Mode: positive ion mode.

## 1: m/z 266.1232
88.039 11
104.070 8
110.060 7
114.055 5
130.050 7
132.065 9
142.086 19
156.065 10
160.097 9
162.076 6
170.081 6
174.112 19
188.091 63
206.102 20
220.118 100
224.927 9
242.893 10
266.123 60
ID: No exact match. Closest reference: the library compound, O=C(O)CC(NCC(O)C(O)CO)C(=O)O ([M+H]+ 238.0921), shifted by +28.0313 (+C2H4). So [M+H]+ of C10H19NO7. Treat the relationship as a lead only. RT 0.4 min.
Peak assignments: 88.039 C3H6NO2+; 104.070 C4H10NO2+; 114.055 C5H8NO2+; 132.065 C5H10NO3+; 142.086 C7H12NO2+; 156.065 C7H10NO3+; 160.097 C7H14NO3+; 162.076 C6H12NO4+; 170.081 C8H12NO3+; 188.091 C8H14NO4+; 206.102 C8H16NO5+; 220.118 C9H18NO5+; 266.123 C10H20NO7+ precursor

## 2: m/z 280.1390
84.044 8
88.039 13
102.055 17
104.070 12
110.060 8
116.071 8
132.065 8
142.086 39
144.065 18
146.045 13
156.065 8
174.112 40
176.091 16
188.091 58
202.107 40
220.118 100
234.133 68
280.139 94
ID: Level 3: related to the [M+H]+ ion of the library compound, O=C(O)CC(NCC(O)C(O)CO)C(=O)O, with +C3H6 (+42.0470 Da). Likely C11H21NO7, observed as [M+H]+. The formula is firmer than the structure. RT 0.5 min.
Peak assignments: 84.044 C4H6NO+; 88.039 C3H6NO2+; 102.055 C4H8NO2+; 104.070 C4H10NO2+; 132.065 C5H10NO3+; 142.086 C7H12NO2+; 146.045 C5H8NO4+; 174.112 C8H16NO3+; 176.091 C7H14NO4+; 188.091 C8H14NO4+; 202.107 C9H16NO4+; 220.118 C9H18NO5+; 234.133 C10H20NO5+; 280.139 C11H22NO7+ precursor

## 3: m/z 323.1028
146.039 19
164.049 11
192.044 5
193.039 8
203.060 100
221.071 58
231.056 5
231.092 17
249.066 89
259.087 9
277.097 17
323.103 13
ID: Level 4: C18H15N2O4+. RT 0.5 min.
Peak assignments: 221.071 C14H9N2O+; 231.092 C16H11N2+; 249.066 C15H9N2O2+; 259.087 C17H11N2O+; 277.097 C17H13N2O2+; 323.103 C18H15N2O4+ precursor

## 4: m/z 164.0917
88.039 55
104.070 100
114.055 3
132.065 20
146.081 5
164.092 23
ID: C6H14NO4+; most likely C6H13NO4 as [M+H]+. No structure assigned. Likely class: Carboxylic acids and derivatives. RT 0.5 min.
Possible structures for C6H13NO4 [M+H]+ (probability): methyl 2-amino-3-hydroxy-4-methoxybutanoate, COCC(O)C(N)C(=O)OC: 0.13; none of these: 0.87
Peak assignments: 88.039 C3H6NO2+; 104.070 C4H10NO2+; 132.065 C5H10NO3+; 146.081 C6H12NO3+; 164.092 C6H14NO4+ precursor

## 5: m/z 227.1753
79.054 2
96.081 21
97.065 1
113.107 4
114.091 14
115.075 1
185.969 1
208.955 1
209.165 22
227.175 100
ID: Ion formula C12H23N2O2+; adduct and structure open. RT 0.6 min.
Peak assignments: 79.054 C6H7+; 96.081 C6H10N+; 113.107 C6H13N2+; 114.091 C6H12NO+; 115.075 C6H11O2+; 209.165 C12H21N2O+; 227.175 C12H23N2O2+ precursor

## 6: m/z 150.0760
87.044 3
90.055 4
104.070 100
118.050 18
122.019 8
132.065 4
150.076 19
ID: C5H12NO4+; most likely C5H11NO4 as [M+H]+. No structure assigned. Likely class: Carboxylic acids and derivatives. RT 0.6 min.
Possible structures for C5H11NO4 [M+H]+ (probability): 2-amino-3-hydroxy-4-methoxybutanoic acid, COCC(O)C(N)C(=O)O: 0.08; COCC(N)(CO)C(=O)O (in silico): 0.03; none of these: 0.89
Peak assignments: 104.070 C4H10NO2+; 118.050 C4H8NO3+; 150.076 C5H12NO4+ precursor

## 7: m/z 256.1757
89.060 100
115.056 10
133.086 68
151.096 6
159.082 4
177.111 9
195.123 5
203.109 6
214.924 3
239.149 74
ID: [M+NH4]+ of C10H22O6: pentaethylene glycol, OCCOCCOCCOCCOCCO. Likely class: Organooxygen compounds. RT 0.6 min.
Possible structures for C10H22O6 [M+NH4]+ (probability): pentaethylene glycol, OCCOCCOCCOCCOCCO: 0.90; none of these: 0.10
Peak assignments: 89.060 C4H9O2+; 133.086 C6H13O3+; 151.096 C6H15O4+; 177.111 C8H17O4+; 195.123 C8H19O5+; 239.149 C10H23O6+

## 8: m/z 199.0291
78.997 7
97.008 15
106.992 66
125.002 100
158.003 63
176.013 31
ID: Unassigned. RT 0.7 min.

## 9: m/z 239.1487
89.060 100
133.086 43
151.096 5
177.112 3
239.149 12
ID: Ion formula C10H23O6+; adduct and structure open. RT 0.9 min.
Peak assignments: 89.060 C4H9O2+; 133.086 C6H13O3+; 151.096 C6H15O4+; 239.149 C10H23O6+ precursor

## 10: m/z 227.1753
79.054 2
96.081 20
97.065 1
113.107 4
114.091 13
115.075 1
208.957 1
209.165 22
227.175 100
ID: Ion formula C12H23N2O2+; adduct and structure open. RT 0.9 min.
Peak assignments: 79.054 C6H7+; 96.081 C6H10N+; 113.107 C6H13N2+; 114.091 C6H12NO+; 115.075 C6H11O2+; 209.165 C12H21N2O+; 227.175 C12H23N2O2+ precursor

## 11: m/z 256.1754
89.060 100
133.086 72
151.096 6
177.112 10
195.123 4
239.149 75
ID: [M+NH4]+ of C10H22O6: pentaethylene glycol, OCCOCCOCCOCCOCCO. RT 1.0 min.
Possible structures for C10H22O6 [M+NH4]+ (probability): pentaethylene glycol, OCCOCCOCCOCCOCCO: 0.91; none of these: 0.09
Peak assignments: 89.060 C4H9O2+; 133.086 C6H13O3+; 151.096 C6H15O4+; 177.112 C8H17O4+; 195.123 C8H19O5+; 239.149 C10H23O6+

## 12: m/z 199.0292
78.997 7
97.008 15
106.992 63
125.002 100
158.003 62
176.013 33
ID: No annotation. RT 1.0 min.

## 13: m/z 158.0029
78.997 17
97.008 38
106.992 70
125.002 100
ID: Not annotated. RT 1.1 min.

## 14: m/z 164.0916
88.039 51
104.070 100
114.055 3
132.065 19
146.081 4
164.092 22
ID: C6H14NO4+; most likely C6H13NO4 as [M+H]+. No structure assigned. Likely class: Carboxylic acids and derivatives. RT 1.1 min.
Possible structures for C6H13NO4 [M+H]+ (probability): methyl 2-amino-3-hydroxy-4-methoxybutanoate, COCC(O)C(N)C(=O)OC: 0.13; none of these: 0.87
Peak assignments: 88.039 C3H6NO2+; 104.070 C4H10NO2+; 132.065 C5H10NO3+; 146.081 C6H12NO3+; 164.092 C6H14NO4+ precursor

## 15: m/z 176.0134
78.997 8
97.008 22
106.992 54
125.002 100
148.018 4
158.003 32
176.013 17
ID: No annotation. RT 1.5 min.

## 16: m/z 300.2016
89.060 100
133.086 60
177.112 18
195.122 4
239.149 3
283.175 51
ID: [M+NH4]+ of C12H26O7: Hexaethylene glycol, OCCOCCOCCOCCOCCOCCO. Likely class: Organooxygen compounds. RT 1.9 min.
Possible structures for C12H26O7 [M+NH4]+ (probability): Hexaethylene glycol, OCCOCCOCCOCCOCCOCCO: 0.95; none of these: 0.05
Peak assignments: 89.060 C4H9O2+; 133.086 C6H13O3+; 283.175 C12H27O7+

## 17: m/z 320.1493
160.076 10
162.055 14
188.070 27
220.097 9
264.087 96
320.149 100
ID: Best ion formula, uncertain: C17H22NO5+. RT 2.1 min.
Peak assignments: 160.076 C10H10NO+; 162.055 C9H8NO2+; 188.070 C11H10NO2+; 220.097 C12H14NO3+; 264.087 C13H14NO5+; 320.149 C17H22NO5+ precursor

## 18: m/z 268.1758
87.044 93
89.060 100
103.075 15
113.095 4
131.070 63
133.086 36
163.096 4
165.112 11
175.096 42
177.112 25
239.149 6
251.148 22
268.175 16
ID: Ion formula C11H26NO6+; adduct and structure open. RT 2.2 min.
Peak assignments: 87.044 C4H7O2+; 89.060 C4H9O2+; 103.075 C5H11O2+; 113.095 C7H13O+; 131.070 C6H11O3+; 133.086 C6H13O3+; 165.112 C7H17O4+; 175.096 C8H15O4+; 177.112 C8H17O4+; 239.149 C10H23O6+; 251.148 C11H23O6+; 268.175 C11H26NO6+ precursor

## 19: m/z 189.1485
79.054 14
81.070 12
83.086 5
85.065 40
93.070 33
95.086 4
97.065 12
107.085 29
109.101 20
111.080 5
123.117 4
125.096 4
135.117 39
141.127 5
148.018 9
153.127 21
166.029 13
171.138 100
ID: Ion formula C10H21O3+; adduct and structure open. RT 2.2 min.
Peak assignments: 79.054 C6H7+; 81.070 C6H9+; 83.086 C6H11+; 85.065 C5H9O+; 93.070 C7H9+; 97.065 C6H9O+; 107.085 C8H11+; 109.101 C8H13+; 111.080 C7H11O+; 135.117 C10H15+; 141.127 C9H17O+; 153.127 C10H17O+; 171.138 C10H19O2+

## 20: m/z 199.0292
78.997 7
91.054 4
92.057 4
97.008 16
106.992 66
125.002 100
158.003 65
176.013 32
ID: No annotation. RT 2.5 min.

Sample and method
Mass spectrometer: Q Exactive
Study design: Stromatolite substrate cores from an intertidal barrage pool were sampled in triplicate at flagged sites over two days, with a few samples from a second site. The study profiles metabolites by depth in the core and by pool region, paired with water DOM samples.
Run type: blank
Method: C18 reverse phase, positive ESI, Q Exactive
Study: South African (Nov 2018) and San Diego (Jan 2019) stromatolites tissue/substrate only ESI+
